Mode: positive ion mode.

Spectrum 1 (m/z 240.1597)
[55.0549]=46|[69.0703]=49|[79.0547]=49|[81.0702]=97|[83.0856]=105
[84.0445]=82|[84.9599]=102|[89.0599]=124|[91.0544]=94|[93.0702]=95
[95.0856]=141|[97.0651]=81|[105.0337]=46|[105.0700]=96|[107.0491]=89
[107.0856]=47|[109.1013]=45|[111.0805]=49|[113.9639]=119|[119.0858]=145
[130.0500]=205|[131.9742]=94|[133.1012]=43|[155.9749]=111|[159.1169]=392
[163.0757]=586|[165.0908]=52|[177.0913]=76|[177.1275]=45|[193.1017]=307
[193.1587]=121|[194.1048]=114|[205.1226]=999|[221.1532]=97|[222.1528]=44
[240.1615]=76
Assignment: Ion formula C13H22NO3+; adduct and structure open. (p = 1.00). Elutes at 8.1 min.
Fragment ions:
  m/z 240.1615 C13H22NO3+ (precursor)
  m/z 205.1226 C13H17O2+ (loss of H2O + NH3)
  m/z 177.1275 C12H17O+ (loss of CH5NO2)
  m/z 177.0913 C11H13O2+ (loss of C2H9NO)
  m/z 165.0908 C10H13O2+ (loss of C3H9NO)
  m/z 163.0757 C10H11O2+ (loss of C3H11NO)
  m/z 159.1169 C12H15+ (loss of CH7NO3)
  m/z 133.1012 C10H13+ (loss of C3H9NO3)
  m/z 119.0858 C9H11+ (loss of C4H11NO3)
  m/z 111.0805 C7H11O+ (loss of C6H11NO2)
  m/z 109.1013 C8H13+ (loss of C5H9NO3)
  m/z 107.0856 C8H11+ (loss of C5H11NO3)
  m/z 107.0491 C7H7O+ (loss of C6H15NO2)
  m/z 105.0700 C8H9+ (loss of C5H13NO3)
  m/z 105.0337 C7H5O+ (loss of C6H17NO2)
  m/z 97.0651 C6H9O+ (loss of C7H13NO2)
  m/z 95.0856 C7H11+ (loss of C6H11NO3)
  m/z 93.0702 C7H9+ (loss of C6H13NO3)
  m/z 91.0544 C7H7+ (loss of C6H15NO3)
  m/z 83.0856 C6H11+ (loss of C7H11NO3)
  m/z 81.0702 C6H9+ (loss of C7H13NO3)
  m/z 79.0547 C6H7+ (loss of C7H15NO3)
  m/z 69.0703 C5H9+ (loss of C8H13NO3)
  m/z 55.0549 C4H7+ (loss of C9H15NO3)

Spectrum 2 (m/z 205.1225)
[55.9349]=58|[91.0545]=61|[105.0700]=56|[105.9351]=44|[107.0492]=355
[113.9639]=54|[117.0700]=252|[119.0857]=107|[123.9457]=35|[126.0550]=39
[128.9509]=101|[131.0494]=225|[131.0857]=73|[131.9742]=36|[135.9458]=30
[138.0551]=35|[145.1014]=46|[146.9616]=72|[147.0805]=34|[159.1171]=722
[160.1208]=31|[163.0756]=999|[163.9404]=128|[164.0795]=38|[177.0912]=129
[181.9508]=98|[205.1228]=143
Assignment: Ion formula C13H17O2+; adduct and structure open. (p = 0.99). Elutes at 8.1 min.
Candidates, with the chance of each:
  2-Hydroxyibuprofen, CC(C(=O)O)c1ccc(CC(C)(C)O)cc1 as [M+H-H2O]+ (28%)
  3-Isovalidene-3alpha,4-dihydrophthalide, CC(C)CC=C1OC(=O)C2=CC=CCC12 as [M+H]+ (5%)
  other (67%)
Fragment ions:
  m/z 205.1228 C13H17O2+ (precursor)
  m/z 177.0912 C11H13O2+ (loss of C2H4)
  m/z 163.0756 C10H11O2+ (loss of C3H6)
  m/z 159.1171 C12H15+ (loss of CH2O2)
  m/z 145.1014 C11H13+ (loss of C2H4O2)
  m/z 131.0857 C10H11+ (loss of C3H6O2)
  m/z 131.0494 C9H7O+ (loss of C4H10O)
  m/z 119.0857 C9H11+ (loss of C4H6O2)
  m/z 117.0700 C9H9+ (loss of C4H8O2)
  m/z 107.0492 C7H7O+ (loss of C6H10O)
  m/z 105.0700 C8H9+ (loss of C5H8O2)
  m/z 91.0545 C7H7+ (loss of C6H10O2)

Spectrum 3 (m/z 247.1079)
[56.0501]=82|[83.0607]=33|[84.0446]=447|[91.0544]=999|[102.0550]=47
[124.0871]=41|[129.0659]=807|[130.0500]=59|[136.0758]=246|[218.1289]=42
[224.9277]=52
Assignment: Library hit: Antineoplaston A10; C13H14N2O3; [M+H]+; O=C1CCC(NC(=O)Cc2ccccc2)C(=O)N1. Elutes at 8.1 min.
Fragment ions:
  m/z 136.0758 C8H10NO+ (piece *NC(=O)Cc1ccccc1)
  m/z 129.0659 C5H9N2O2+ (piece *NC1CCC(=O)NC1=O)
  m/z 91.0544 C7H7+ benzyl/tropylium
  m/z 84.0446 C4H6NO+ (loss of C9H9NO2)
  m/z 83.0607 C4H7N2+ (loss of C9H8O3)
  m/z 56.0501 C3H6N+ (loss of C10H9NO3)

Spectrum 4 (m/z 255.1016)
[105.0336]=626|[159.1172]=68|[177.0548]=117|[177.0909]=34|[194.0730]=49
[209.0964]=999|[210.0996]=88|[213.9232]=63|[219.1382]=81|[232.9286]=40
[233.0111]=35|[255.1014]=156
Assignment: Level 3: C16H14O3 | [M+H]+ | Ketoprofen or isomer | CC(C(=O)O)c1cccc(C(=O)c2ccccc2)c1. Belongs to Benzenoids / Benzene and substituted derivatives. Elutes at 8.1 min.
Fragment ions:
  m/z 255.1014 C16H15O3+ (precursor)
  m/z 209.0964 C15H13O+ (loss of CH2O2)
  m/z 177.0548 C10H9O3+ (loss of C6H6)
  m/z 105.0336 C7H5O+ (loss of C9H10O2)

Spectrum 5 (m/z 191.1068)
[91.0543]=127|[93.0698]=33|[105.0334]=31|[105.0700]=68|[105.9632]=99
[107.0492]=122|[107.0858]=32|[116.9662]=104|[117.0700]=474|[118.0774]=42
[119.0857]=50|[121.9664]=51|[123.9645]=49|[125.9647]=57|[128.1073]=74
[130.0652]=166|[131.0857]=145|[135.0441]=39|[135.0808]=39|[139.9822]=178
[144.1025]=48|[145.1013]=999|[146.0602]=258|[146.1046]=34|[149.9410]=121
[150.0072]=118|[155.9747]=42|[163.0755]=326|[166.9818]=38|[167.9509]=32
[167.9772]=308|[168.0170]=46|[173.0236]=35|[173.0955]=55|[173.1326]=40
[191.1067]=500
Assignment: Ion formula C12H15O2+; adduct and structure open. May be an in-source fragment. (p = 1.00). Elutes at 8.2 min.
Fragment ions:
  m/z 191.1067 C12H15O2+ (precursor)
  m/z 173.0955 C12H13O+ (loss of H2O)
  m/z 163.0755 C10H11O2+ (loss of C2H4)
  m/z 145.1013 C11H13+ (loss of CH2O2)
  m/z 131.0857 C10H11+ (loss of C2H4O2)
  m/z 119.0857 C9H11+ (loss of C3H4O2)
  m/z 117.0700 C9H9+ (loss of C3H6O2)
  m/z 107.0492 C7H7O+ (loss of C5H8O)
  m/z 105.0700 C8H9+ (loss of C4H6O2)
  m/z 91.0543 C7H7+ (loss of C5H8O2)

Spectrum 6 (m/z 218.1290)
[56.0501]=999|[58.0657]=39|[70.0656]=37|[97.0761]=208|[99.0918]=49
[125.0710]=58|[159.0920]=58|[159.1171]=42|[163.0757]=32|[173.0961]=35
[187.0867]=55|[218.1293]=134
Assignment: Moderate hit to Noramidopyrine, CNc1c(C)n(C)n(-c2ccccc2)c1=O; C12H15N3O as [M+H]+. The formula is firmer than the structure. Compound class: Organoheterocyclic compounds / Azoles. Elutes at 8.2 min.
Fragment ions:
  m/z 218.1293 C12H16N3O+ (precursor)
  m/z 159.0920 C10H11N2+ (loss of C2H5NO)
  m/z 97.0761 C5H9N2+ (loss of C7H7NO)
  m/z 70.0656 C4H8N+ (loss of C8H8N2O)
  m/z 58.0657 C3H8N+ (loss of C9H8N2O)
  m/z 56.0501 C3H6N+ (loss of C9H10N2O)

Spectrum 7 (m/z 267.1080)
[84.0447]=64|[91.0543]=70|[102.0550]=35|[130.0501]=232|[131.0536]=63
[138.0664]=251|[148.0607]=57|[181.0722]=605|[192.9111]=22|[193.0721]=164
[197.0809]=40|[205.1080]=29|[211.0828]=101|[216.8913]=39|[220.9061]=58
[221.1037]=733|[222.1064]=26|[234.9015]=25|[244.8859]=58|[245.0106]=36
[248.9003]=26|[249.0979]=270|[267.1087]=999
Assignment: C11H14N4O4, [M+H]+: 1-(3-carboxypropyl)-3,7-dimethylxanthine or an isomer (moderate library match). Cn1cnc2c1c(=O)n(CCCC(=O)O)c(=O)n2C. Elutes at 8.2 min.
Fragment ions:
  m/z 267.1087 C11H15N4O4+ (precursor)
  m/z 249.0979 C11H13N4O3+ (loss of H2O)
  m/z 221.1037 C10H13N4O2+ (loss of CH2O2)
  m/z 211.0828 C8H11N4O3+ (loss of C3H4O)
  m/z 205.1080 C10H13N4O+ (loss of CH2O3)
  m/z 193.0721 C8H9N4O2+ (loss of C3H6O2)
  m/z 181.0722 C7H9N4O2+ (loss of C4H6O2)
  m/z 138.0664 C6H8N3O+ (loss of C5H7NO3)

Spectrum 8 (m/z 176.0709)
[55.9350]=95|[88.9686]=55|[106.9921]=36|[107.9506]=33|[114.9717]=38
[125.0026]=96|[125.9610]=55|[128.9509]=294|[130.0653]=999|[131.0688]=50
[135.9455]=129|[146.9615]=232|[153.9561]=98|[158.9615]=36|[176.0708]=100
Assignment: Indole-3-acetic acid, O=C(O)Cc1c[nH]c2ccccc12; C10H9NO2, [M+H]+. No standard was run. Likely class: Indoles and derivatives. (p = 0.90). Elutes at 8.2 min.
Candidates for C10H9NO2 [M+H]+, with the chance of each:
  Indole-3-acetic acid, O=C(O)Cc1c[nH]c2ccccc12 (90%)
  other (10%)
Fragment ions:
  m/z 176.0708 C10H10NO2+ (precursor)
  m/z 130.0653 C9H8N+ indolylmethyl (quinolinium)

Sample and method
Sample origin: Homo sapiens
MS platform: Q Exactive
Material: urine
Method: C18 positive ESI, Q Exactive
Clinical group: healthy
Extract: methanol
Title: Amerindians UrbanizationGradient
Keywords: feces, urine, skin, urban
MassIVE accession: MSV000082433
